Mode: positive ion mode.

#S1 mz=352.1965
160.0970: 100 [C7H14NO3+],
174.1127: 68 [C8H16NO3+],
118.0863: 30 [C5H12NO2+],
98.0602: 24 [C5H8NO+],
320.1707: 23 [C14H26NO7+ (CH4O lost)],
74.0601: 23 [C3H8NO+],
142.0865: 19 [C7H12NO2+],
136.0759: 15 [C8H10NO+],
112.0757: 13 [C6H10NO+],
334.1281: 13,
88.0757: 12 [C4H10NO+],
335.1244: 12,
116.0708: 11 [C5H10NO2+],
132.1020: 11 [C6H14NO2+],
84.0446: 11 [C4H6NO+],
128.0710: 10 [C6H10NO2+],
101.0599: 10 [C5H9O2+],
334.0873: 10
Result: C15H30NO8+; most likely C15H29NO8 as [M+H]+. No structure assigned. Observed at 417 s.

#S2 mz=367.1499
367.1513: 100 [C17H23N2O7+ precursor],
349.1400: 17 [C17H21N2O6+ (H2O lost)],
349.1057: 12,
331.1293: 5 [C17H19N2O5+ (2 H2O lost)],
321.1119: 5,
216.9738: 5,
174.1128: 4 [C8H16NO3+],
305.1500: 3 [C16H21N2O4+ (CH2O3 lost)],
349.1775: 3,
350.1245: 3 [C17H20NO7+ (NH3 lost)],
84.0445: 3 [C4H6NO+],
127.0391: 3 [C6H7O3+],
85.0285: 3 [C4H5O2+],
275.1039: 3,
175.1160: 3,
99.0443: 3 [C5H7O2+],
303.1003: 3,
98.0602: 2 [C5H8NO+]
Result: Ion formula C17H23N2O7+; adduct and structure open. Observed at 418 s.

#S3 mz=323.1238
323.1240: 100 [C15H19N2O6+ precursor],
305.1135: 18 [C15H17N2O5+ (H2O lost)],
305.1493: 7,
261.1238: 7 [C14H17N2O3+ (CH2O3 lost)],
243.1414: 6,
277.1188: 5 [C14H17N2O4+ (CH2O2 lost)],
287.1032: 4 [C15H15N2O4+ (2 H2O lost)],
279.1339: 3 [C14H19N2O4+ (CO2 lost)],
306.0971: 3 [C15H16NO6+ (NH3 lost)],
85.0285: 3 [C4H5O2+],
233.1290: 3 [C13H17N2O2+ (C2H2O4 lost)],
155.0340: 2 [C7H7O4+],
259.1088: 2 [C14H15N2O3+ (CH2O2 + H2O lost)],
291.0971: 2 [C14H15N2O5+ (CH4O lost)],
71.0493: 2 [C4H7O+],
87.0442: 2 [C4H7O2+],
278.1022: 2 [C14H16NO5+ (CH3NO lost)],
72.0809: 2 [C4H10N+]
Result: Ion formula C15H19N2O6+; adduct and structure open. Observed at 419 s.

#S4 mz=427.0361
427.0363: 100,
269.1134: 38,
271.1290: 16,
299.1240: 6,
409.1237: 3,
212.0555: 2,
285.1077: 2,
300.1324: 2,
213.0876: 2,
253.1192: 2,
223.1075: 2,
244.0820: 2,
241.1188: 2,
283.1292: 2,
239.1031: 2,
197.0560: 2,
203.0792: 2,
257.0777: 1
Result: No annotation. Observed at 419 s.

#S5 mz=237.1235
237.1230: 100 [C12H17N2O3+ precursor],
164.0707: 46 [C9H10NO2+ (C3H7NO lost)],
146.0602: 30 [C9H8NO+ (C3H9NO2 lost)],
120.0809: 19 [C8H10N+],
219.1127: 15 [C12H15N2O2+ (H2O lost)],
219.0762: 11,
191.1179: 6 [C11H15N2O+ (CH2O2 lost)],
220.0972: 5 [C12H14NO3+ (NH3 lost)],
74.0237: 4 [C2H4NO2+],
191.0816: 3 [C10H11N2O2+ (C2H6O lost)],
219.1484: 3,
115.0755: 3 [C6H11O2+],
193.0968: 3 [C10H13N2O2+ (C2H4O lost)],
177.1021: 3 [C10H13N2O+ (C2H4O2 lost)],
166.0865: 2 [C9H12NO2+ (C3H5NO lost)],
158.0846: 2,
175.1236: 2 [C11H15N2+ (CH2O3 lost)],
86.0964: 2 [C5H12N+]
Result: Ion formula C12H17N2O3+; adduct and structure open. Observed at 420 s.

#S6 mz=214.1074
214.1076: 100 [C10H16NO4+ precursor],
168.1020: 63 [C9H14NO2+ (CH2O2 lost)],
122.0965: 21 [C8H12N+ (C2H4O4 lost)],
196.0970: 18 [C10H14NO3+ (H2O lost)],
196.1333: 12,
150.0915: 12 [C9H12NO+ (CH2O2 + H2O lost)],
154.0864: 11 [C8H12NO2+ (C2H4O2 lost)],
126.0550: 8 [C6H8NO2+ (C4H8O2 lost)],
80.0495: 5 [C5H6N+],
95.0855: 4 [C7H11+],
182.0816: 4 [C9H12NO3+ (CH4O lost)],
154.1225: 4,
136.1120: 4 [C9H14N+ (CH2O4 lost)],
74.0236: 4 [C2H4NO2+],
196.0609: 4,
140.0706: 3 [C7H10NO2+ (C3H6O2 lost)],
86.0965: 3 [C5H12N+],
182.1180: 3
Result: Ion formula C10H16NO4+; adduct and structure open. Observed at 421 s.

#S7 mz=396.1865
138.0551: 100 [C7H8NO2+],
168.0656: 70 [C8H10NO3+],
218.1026: 38 [C9H16NO5+],
126.0551: 32 [C6H8NO2+],
200.0922: 23 [C9H14NO4+],
186.0766: 22 [C8H12NO4+],
204.0870: 21 [C8H14NO5+],
170.0812: 19 [C8H12NO3+],
378.1222: 19,
378.1599: 16,
158.0814: 15 [C7H12NO3+],
128.0710: 13 [C6H10NO2+],
140.0708: 12 [C7H10NO2+],
378.1922: 9,
111.0442: 9 [C6H7O2+],
188.0919: 9 [C8H14NO4+],
379.1147: 9,
100.0757: 8 [C5H10NO+]
Result: C16H30NO10+; most likely C16H29NO10 as [M+H]+. No structure assigned. Likely class: Organooxygen compounds. Observed at 421 s.

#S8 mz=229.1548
116.0707: 100 [C5H10NO2+],
86.0965: 59 [C5H12N+],
229.1539: 46 [C11H21N2O3+ precursor],
70.0653: 26 [C4H8N+],
170.0814: 13 [C8H12NO3+ (C3H9N lost)],
111.0442: 11 [C6H7O2+],
128.0707: 10 [C6H10NO2+],
169.0974: 7 [C8H13N2O2+ (C3H8O lost)],
72.0809: 6 [C4H10N+],
123.0805: 6 [C8H11O+],
141.0910: 5 [C8H13O2+ (C3H8N2O lost)],
169.0499: 5,
126.0550: 5 [C6H8NO2+],
152.0710: 5 [C8H10NO2+ (C3H11NO lost)],
211.1080: 5,
69.0701: 5 [C5H9+],
95.0856: 5 [C7H11+],
110.0601: 5 [C6H8NO+]
Result: C11H21N2O3+; most likely C11H20N2O3 as [M+H]+. No structure assigned. Likely class: Carboxylic acids and derivatives. Observed at 422 s.

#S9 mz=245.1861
245.1864: 100 [C12H25N2O3+ precursor],
228.1597: 55 [C12H22NO3+ (NH3 lost)],
114.0915: 32 [C6H12NO+],
132.1021: 16 [C6H14NO2+],
115.0391: 11 [C5H7O3+],
227.1754: 10 [C12H23N2O2+ (H2O lost)],
217.1337: 6,
86.0965: 5 [C5H12N+],
227.0812: 5,
87.0443: 4 [C4H7O2+],
111.0442: 4 [C6H7O2+],
146.0815: 4 [C6H12NO3+ (C6H13N lost)],
201.1027: 4,
144.0658: 4 [C6H10NO3+],
72.0809: 3 [C4H10N+],
203.1033: 3,
199.0872: 3,
97.0650: 3 [C6H9O+]
Result: C12H25N2O3+; most likely C12H24N2O3 as [M+H]+. No structure assigned. Observed at 423 s.
Chance of each structure for C12H24N2O3 [M+H]+: N-(6-aminohexanoyl)-6-aminohexanoic acid, NCCCCCC(=O)NCCCCCC(=O)O, p=0.10 | 2-(6-aminohexanoylamino)-4-methylpentanoic acid, CC(C)CC(NC(=O)CCCCCN)C(=O)O, p=0.03 | not listed, p=0.87

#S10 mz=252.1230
252.1225: 100 [C13H18NO4+ precursor],
234.1126: 97 [C13H16NO3+ (H2O lost)],
181.0973: 27,
235.1079: 24,
206.0815: 16 [C11H12NO3+ (C2H6O lost)],
234.0763: 15,
192.1021: 9 [C11H14NO2+ (C2H4O2 lost)],
162.0915: 6 [C10H12NO+ (C3H6O3 lost)],
206.1177: 6 [C12H16NO2+ (CH2O2 lost)],
234.1476: 5,
203.0814: 4,
190.0865: 4,
86.0965: 4,
216.1020: 3,
220.0969: 3,
147.0634: 3,
178.0864: 3,
188.1069: 3
Result: C13H18NO4+; most likely C13H17NO4 as [M+H]+. No structure assigned. Observed at 426 s.

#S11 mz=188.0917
128.0707: 100 [C6H10NO2+ (C2H4O2 lost)],
146.0602: 80,
170.0813: 71 [C8H12NO3+ (H2O lost)],
111.0441: 51 [C6H7O2+ (C2H7NO2 lost)],
188.0907: 39 [C8H14NO4+ precursor],
126.0551: 37 [C6H8NO2+ (C2H6O2 lost)],
84.0445: 27 [C4H6NO+],
156.0657: 23 [C7H10NO3+ (CH4O lost)],
83.0492: 21 [C5H7O+],
146.0813: 19 [C6H12NO3+ (C2H2O lost)],
110.0601: 18 [C6H8NO+ (C2H6O3 lost)],
144.0810: 14,
114.0551: 13 [C5H8NO2+ (C3H6O2 lost)],
152.0708: 11 [C8H10NO2+ (2 H2O lost)],
86.0601: 11 [C4H8NO+],
118.0652: 10,
60.0446: 10 [C2H6NO+],
129.0547: 8 [C6H9O3+ (C2H5NO lost)]
Result: Ion formula C8H14NO4+; adduct and structure open. Likely class: Organooxygen compounds. May be an in-source fragment. Observed at 426 s.

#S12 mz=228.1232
228.1234: 100 [C11H18NO4+ precursor],
168.1020: 67 [C9H14NO2+ (C2H4O2 lost)],
122.0965: 23 [C8H12N+],
186.1490: 14,
210.1128: 10 [C11H16NO3+ (H2O lost)],
150.0915: 10 [C9H12NO+ (C2H6O3 lost)],
182.1178: 10 [C10H16NO2+ (CH2O2 lost)],
126.0551: 8 [C6H8NO2+],
88.0393: 7 [C3H6NO2+],
210.1492: 6,
210.0762: 5,
136.0757: 5 [C8H10NO+ (C3H8O3 lost)],
182.0811: 5 [C9H12NO3+ (C2H6O lost)],
196.0972: 5 [C10H14NO3+ (CH4O lost)],
95.0856: 5 [C7H11+],
168.1383: 4,
80.0495: 4 [C5H6N+],
168.0658: 4 [C8H10NO3+ (C3H8O lost)]
Result: Ion formula C11H18NO4+; adduct and structure open. Likely class: Carboxylic acids and derivatives. Observed at 427 s.

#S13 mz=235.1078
235.1075: 100 [C12H15N2O3+ precursor],
217.0973: 49 [C12H13N2O2+ (H2O lost)],
179.1068: 9 [C11H15O2+ (CN2O lost)],
113.0597: 6 [C6H9O2+],
189.1021: 5 [C11H13N2O+ (CH2O2 lost)],
203.0815: 5 [C11H11N2O2+ (CH4O lost)],
101.0599: 5 [C5H9O2+],
217.1330: 4,
175.0865: 4 [C10H11N2O+ (C2H4O2 lost)],
136.1120: 3 [C9H14N+ (C3HNO3 lost)],
191.1181: 3 [C11H15N2O+ (CO2 lost)],
217.1947: 3,
207.1123: 3 [C11H15N2O2+ (CO lost)],
104.0530: 3,
57.0702: 2 [C4H9+],
217.0608: 2,
146.0601: 2 [C9H8NO+ (C3H7NO2 lost)],
189.0338: 2
Result: Ion formula C12H15N2O3+; adduct and structure open. Observed at 428 s.

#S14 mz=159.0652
113.0597: 100 [C6H9O2+ (CH2O2 lost)],
159.0653: 63 [C7H11O4+ precursor],
71.0492: 41 [C4H7O+ (C3H4O3 lost)],
141.0547: 32 [C7H9O3+ (H2O lost)],
95.0856: 30,
99.0441: 28 [C5H7O2+ (C2H4O2 lost)],
95.0492: 20 [C6H7O+ (CH2O2 + H2O lost)],
85.0285: 20 [C4H5O2+ (C3H6O2 lost)],
141.0911: 19,
123.0441: 17 [C7H7O2+ (2 H2O lost)],
57.0338: 16 [C3H5O+],
89.0597: 15 [C4H9O2+ (C3H2O2 lost)],
81.0699: 15 [C6H9+ (CH2O4 lost)],
113.0961: 13,
127.0391: 11 [C6H7O3+ (CH4O lost)],
103.0754: 11 [C5H11O2+ (C2O2 lost)],
131.0856: 9,
67.0544: 9 [C5H7+ (C2H4O4 lost)]
Result: C7H11O4+; most likely C7H10O4 as [M+H]+. No structure assigned. Observed at 429 s.

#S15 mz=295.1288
295.1284: 100 [C14H19N2O5+ precursor],
277.1185: 23 [C14H17N2O4+ (H2O lost)],
278.1017: 7 [C14H16NO5+ (NH3 lost)],
277.0823: 6,
231.1124: 5 [C13H15N2O2+ (CH2O2 + H2O lost)],
277.1533: 5,
249.1234: 4 [C13H17N2O3+ (CH2O2 lost)],
263.1026: 4 [C13H15N2O4+ (CH4O lost)],
233.1281: 4 [C13H17N2O2+ (CH2O3 lost)],
259.1078: 4 [C14H15N2O3+ (2 H2O lost)],
251.1392: 4 [C13H19N2O3+ (CO2 lost)],
179.0565: 4,
86.0965: 3 [C5H12N+],
235.1069: 3 [C12H15N2O3+ (C2H4O2 lost)],
138.0913: 3 [C8H12NO+],
217.8866: 3,
180.0400: 3,
232.0962: 2 [C13H14NO3+ (CH5NO2 lost)]
Result: Ion formula C14H19N2O5+; adduct and structure open. Observed at 429 s.

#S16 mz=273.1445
130.0864: 100 [C6H12NO2+],
70.0652: 22 [C4H8N+],
273.1448: 20 [C12H21N2O5+ precursor],
256.1182: 18 [C12H18NO5+ (NH3 lost)],
84.0445: 8 [C4H6NO+],
144.0657: 7 [C6H10NO3+],
86.0965: 7 [C5H12N+],
231.1341: 6 [C10H19N2O4+ (C2H2O lost)],
255.1341: 6 [C12H19N2O4+ (H2O lost)],
241.1188: 5 [C11H17N2O4+ (CH4O lost)],
213.1234: 4 [C10H17N2O3+ (C2H4O2 lost)],
166.0499: 4,
176.0920: 3,
216.9004: 3,
116.0710: 3,
255.1128: 3,
72.0808: 3,
255.0773: 2
Result: C12H21N2O5+; most likely C12H20N2O5 as [M+H]+. No structure assigned. Likely class: Carboxylic acids and derivatives. Observed at 429 s.
Chance of each structure for C12H20N2O5 [M+H]+: COC(=O)C(N)CCC(=O)N1CCCC1C(=O)OC (in silico), p=0.17 | not listed, p=0.83

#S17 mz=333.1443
333.1448: 100 [C17H21N2O5+ precursor],
315.1342: 24 [C17H19N2O4+ (H2O lost)],
301.1187: 13 [C16H17N2O4+ (CH4O lost)],
287.1397: 5 [C16H19N2O3+ (CH2O2 lost)],
273.1237: 4 [C15H17N2O3+ (C2H4O2 lost)],
315.1022: 4,
289.1537: 2,
315.1710: 2,
255.1131: 2 [C15H15N2O2+ (C2H6O3 lost)],
257.1287: 2 [C15H17N2O2+ (C2H4O3 lost)],
289.1186: 2 [C15H17N2O4+ (C2H4O lost)],
305.1496: 2 [C16H21N2O4+ (CO lost)],
283.1078: 2 [C16H15N2O3+ (CH6O2 lost)],
227.1178: 2 [C14H15N2O+],
86.0965: 1 [C5H12N+],
136.0759: 1 [C8H10NO+],
128.0706: 1 [C6H10NO2+],
305.1130: 1 [C15H17N2O5+ (C2H4 lost)]
Result: C17H21N2O5+; most likely C17H20N2O5 as [M+H]+. No structure assigned. Observed at 429 s.

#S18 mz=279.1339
279.1332: 100 [C14H19N2O4+ precursor],
149.0234: 80 [C8H5O3+],
261.1233: 15 [C14H17N2O3+ (H2O lost)],
262.1072: 6 [C14H16NO4+ (NH3 lost)],
261.0870: 5,
57.0702: 4 [C4H9+],
233.1283: 3 [C13H17N2O2+ (CH2O2 lost)],
217.0975: 3,
234.1124: 3,
205.0858: 3,
167.0338: 3,
216.1025: 3,
233.0919: 3,
235.1443: 2,
247.1076: 2,
247.0352: 2,
235.1067: 2,
219.1126: 2
Result: Ion formula C14H19N2O4+; adduct and structure open. Observed at 431 s.

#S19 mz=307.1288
307.1281: 100 [C15H19N2O5+ precursor],
289.1184: 19 [C15H17N2O4+ (H2O lost)],
245.1287: 7 [C14H17N2O2+ (CH2O3 lost)],
263.1389: 6 [C14H19N2O3+ (CO2 lost)],
88.0758: 6 [C4H10NO+],
261.1234: 4 [C14H17N2O3+ (CH2O2 lost)],
275.1028: 4 [C14H15N2O4+ (CH4O lost)],
289.0822: 4,
271.1083: 3 [C15H15N2O3+ (2 H2O lost)],
289.1534: 3,
106.0499: 3 [C3H8NO3+],
290.1019: 3 [C15H16NO5+ (NH3 lost)],
247.1081: 2 [C13H15N2O3+ (C2H4O2 lost)],
275.1611: 2,
197.0450: 2 [C9H9O5+],
243.1133: 2 [C14H15N2O2+ (CH2O2 + H2O lost)],
85.0285: 2 [C4H5O2+],
169.0491: 2 [C8H9O4+]
Result: Ion formula C15H19N2O5+; adduct and structure open. Observed at 432 s.

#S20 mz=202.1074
202.1074: 100 [C9H16NO4+ precursor],
140.0707: 54 [C7H10NO2+ (C2H6O2 lost)],
142.0864: 50 [C7H12NO2+ (C2H4O2 lost)],
86.0965: 47 [C5H12N+],
184.0970: 42 [C9H14NO3+ (H2O lost)],
128.0708: 40 [C6H10NO2+ (C3H6O2 lost)],
98.0601: 36 [C5H8NO+],
111.0441: 35 [C6H7O2+ (C3H9NO2 lost)],
170.0813: 33 [C8H12NO3+ (CH4O lost)],
125.0598: 32 [C7H9O2+ (C2H7NO2 lost)],
99.0441: 29 [C5H7O2+],
126.0550: 27 [C6H8NO2+ (C3H8O2 lost)],
83.0492: 27 [C5H7O+],
84.0444: 25 [C4H6NO+],
143.0704: 22 [C7H11O3+ (C2H5NO lost)],
110.0601: 21 [C6H8NO+ (C3H8O3 lost)],
124.0758: 17 [C7H10NO+ (C2H6O3 lost)],
166.0863: 16 [C9H12NO2+ (2 H2O lost)]
Result: Ion formula C9H16NO4+; adduct and structure open. May be an in-source fragment. Observed at 432 s.

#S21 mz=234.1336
202.1076: 100 [C9H16NO4+ (CH4O lost)],
142.0864: 72 [C7H12NO2+ (C3H8O3 lost)],
184.0970: 59 [C9H14NO3+ (CH6O2 lost)],
170.0814: 48 [C8H12NO3+ (C2H8O2 lost)],
128.0706: 45 [C6H10NO2+],
111.0441: 41 [C6H7O2+],
140.0708: 41 [C7H10NO2+ (C3H10O3 lost)],
125.0598: 37 [C7H9O2+],
216.1025: 35,
160.0970: 34 [C7H14NO3+ (C3H6O2 lost)],
143.0704: 31 [C7H11O3+ (C3H9NO2 lost)],
83.0492: 29 [C5H7O+],
99.0442: 25 [C5H7O2+],
124.0759: 23 [C7H10NO+],
217.1073: 23 [C10H17O5+ (NH3 lost)],
152.0708: 21 [C8H10NO2+ (C2H10O3 lost)],
98.0602: 21 [C5H8NO+],
110.0602: 17 [C6H8NO+]
Result: C10H20NO5+; most likely C10H19NO5 as [M+H]+. No structure assigned. Likely class: Organooxygen compounds. Observed at 433 s.

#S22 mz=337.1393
337.1392: 100 [C16H21N2O6+ precursor],
319.1295: 23 [C16H19N2O5+ (H2O lost)],
291.1346: 6 [C15H19N2O4+ (CH2O2 lost)],
319.0923: 5,
320.1110: 4,
293.1494: 4 [C15H21N2O4+ (CO2 lost)],
275.1393: 4 [C15H19N2O3+ (CH2O3 lost)],
277.1186: 4 [C14H17N2O4+ (C2H4O2 lost)],
301.1201: 4,
319.1658: 4,
120.0809: 4 [C8H10N+],
305.1136: 3 [C15H17N2O5+ (CH4O lost)],
291.0977: 3 [C14H15N2O5+ (C2H6O lost)],
274.1072: 3 [C15H16NO4+ (CH5NO2 lost)],
273.1235: 2 [C15H17N2O3+ (CH2O2 + H2O lost)],
155.0337: 2 [C7H7O4+],
302.1022: 2 [C16H16NO5+ (H2O + NH3 lost)],
85.0283: 2 [C4H5O2+]
Result: Best ion formula, uncertain: C16H21N2O6+. Observed at 435 s.

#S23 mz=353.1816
353.1832: 100 [C16H25N4O5+ precursor],
325.1870: 34 [C15H25N4O4+ (CO lost)],
307.1765: 10 [C15H23N4O3+ (CH2O2 lost)],
335.1251: 9,
212.1031: 7 [C9H14N3O3+],
184.1082: 6 [C8H14N3O2+],
335.1708: 4 [C16H23N4O4+ (H2O lost)],
167.0816: 4 [C8H11N2O2+],
308.1606: 3 [C15H22N3O4+ (CH3NO lost)],
307.1318: 3,
290.1500: 3 [C15H20N3O3+ (CH5NO2 lost)],
317.1130: 3,
335.0866: 2,
321.1068: 2,
291.1352: 2,
195.0769: 2 [C9H11N2O3+],
240.0979: 2 [C10H14N3O4+],
296.1606: 2 [C14H22N3O4+ (C2H3NO lost)]
Result: Ion formula C16H25N4O5+; adduct and structure open. Observed at 435 s.

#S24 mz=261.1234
261.1238: 100 [C14H17N2O3+ precursor],
243.1131: 48 [C14H15N2O2+ (H2O lost)],
86.0965: 34 [C5H12N+],
132.1020: 32,
198.1126: 11,
84.0445: 10 [C4H6NO+],
215.1183: 10 [C13H15N2O+ (CH2O2 lost)],
244.1183: 8,
130.0499: 6 [C5H8NO3+],
211.1078: 5 [C10H15N2O3+ (C4H2 lost)],
229.1187: 5,
229.0977: 4 [C13H13N2O2+ (CH4O lost)],
217.0982: 3 [C12H13N2O2+ (C2H4O lost)],
243.0754: 3,
72.0808: 3 [C4H10N+],
243.1350: 3,
169.0973: 3 [C8H13N2O2+ (C6H4O lost)],
233.1286: 3 [C13H17N2O2+ (CO lost)]
Result: Ion formula C14H17N2O3+; adduct and structure open. Observed at 437 s.

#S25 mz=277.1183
277.1180: 100 [C14H17N2O4+ precursor],
259.1075: 14 [C14H15N2O3+ (H2O lost)],
231.1130: 9 [C13H15N2O2+ (CH2O2 lost)],
235.1695: 8,
233.1283: 5 [C13H17N2O2+ (CO2 lost)],
215.1180: 5 [C13H15N2O+ (CH2O3 lost)],
259.1436: 4,
260.1278: 3,
249.1233: 3 [C13H17N2O3+ (CO lost)],
259.0717: 3,
260.0922: 2 [C14H14NO4+ (NH3 lost)],
120.0809: 2 [C8H10N+],
217.0970: 2 [C12H13N2O2+ (C2H4O2 lost)],
166.0859: 2 [C9H12NO2+],
232.0965: 2 [C13H14NO3+ (CH3NO lost)],
231.1013: 2,
187.1227: 2 [C12H15N2+ (C2H2O4 lost)],
70.0652: 2 [C4H8N+]
Result: Ion formula C14H17N2O4+; adduct and structure open. Observed at 437 s.

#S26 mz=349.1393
349.1407: 100 [C17H21N2O6+ precursor],
331.1294: 14 [C17H19N2O5+ (H2O lost)],
331.1657: 7,
303.1339: 5 [C16H19N2O4+ (CH2O2 lost)],
331.0923: 5,
305.1492: 4 [C16H21N2O4+ (CO2 lost)],
287.1025: 3 [C15H15N2O4+ (C2H6O2 lost)],
287.1386: 2 [C16H19N2O3+ (CH2O3 lost)],
313.1185: 2 [C17H17N2O4+ (2 H2O lost)],
317.1129: 2 [C16H17N2O5+ (CH4O lost)],
122.0603: 2 [C7H8NO+],
285.1240: 2 [C16H17N2O3+ (CH2O2 + H2O lost)],
331.0562: 2,
217.1052: 2,
305.1136: 2 [C15H17N2O5+ (C2H4O lost)],
260.1283: 2 [C15H18NO3+ (C2H3NO3 lost)],
303.0837: 2,
245.1289: 2 [C14H17N2O2+]
Result: Ion formula C17H21N2O6+; adduct and structure open. Observed at 438 s.

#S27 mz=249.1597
231.1494: 100 [C14H19N2O+ (H2O lost)],
249.1575: 41 [C14H21N2O2+ precursor],
231.1130: 32,
231.0764: 10,
203.1183: 9 [C12H15N2O+ (C2H6O lost)],
59.0494: 8 [C3H7O+],
231.0422: 8,
161.0962: 6 [C11H13O+ (C3H8N2O lost)],
137.0598: 6 [C8H9O2+],
120.0808: 5 [C8H10N+],
214.1228: 5 [C14H16NO+ (H2O + NH3 lost)],
127.0391: 5,
205.1335: 5 [C12H17N2O+ (C2H4O lost)],
221.1283: 4 [C12H17N2O2+ (C2H4 lost)],
232.0968: 4,
203.0820: 4,
189.1028: 4,
215.7784: 4
Result: Ion formula C14H21N2O2+; adduct and structure open. Observed at 439 s.

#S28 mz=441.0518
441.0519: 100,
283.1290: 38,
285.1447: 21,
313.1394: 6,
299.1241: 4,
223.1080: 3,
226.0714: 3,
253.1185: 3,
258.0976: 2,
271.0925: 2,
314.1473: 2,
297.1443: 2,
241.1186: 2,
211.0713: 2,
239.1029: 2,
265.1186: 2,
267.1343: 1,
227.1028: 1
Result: No annotation. Observed at 439 s.

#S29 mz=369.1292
369.1302: 100 [C16H21N2O8+ precursor],
351.1185: 61 [C16H19N2O7+ (H2O lost)],
351.1558: 17,
305.1024: 14,
287.0900: 13,
259.0959: 10 [C15H15O4+],
333.1082: 9 [C16H17N2O6+ (2 H2O lost)],
337.1041: 9 [C15H17N2O7+ (CH4O lost)],
323.1246: 8 [C15H19N2O6+ (CH2O2 lost)],
333.0964: 8,
352.1029: 8 [C16H18NO8+ (NH3 lost)],
307.1289: 8 [C15H19N2O5+ (CH2O3 lost)],
351.0703: 7,
352.1398: 7,
201.0914: 7 [C13H13O2+],
241.0854: 7 [C15H13O3+],
231.1018: 7 [C14H15O3+],
189.0912: 6 [C12H13O2+]
Result: Ion formula C16H21N2O8+; adduct and structure open. Observed at 440 s.

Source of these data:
Listed for the study as a whole: Synechococcus, environmental samples
MS platform: Q Exactive HF
Preparation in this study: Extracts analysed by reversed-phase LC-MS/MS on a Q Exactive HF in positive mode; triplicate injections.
Method: positive mode LC-MS/MS, Q Exactive HF
Title: DOM Interlab-LCMS 2021 - Lab24
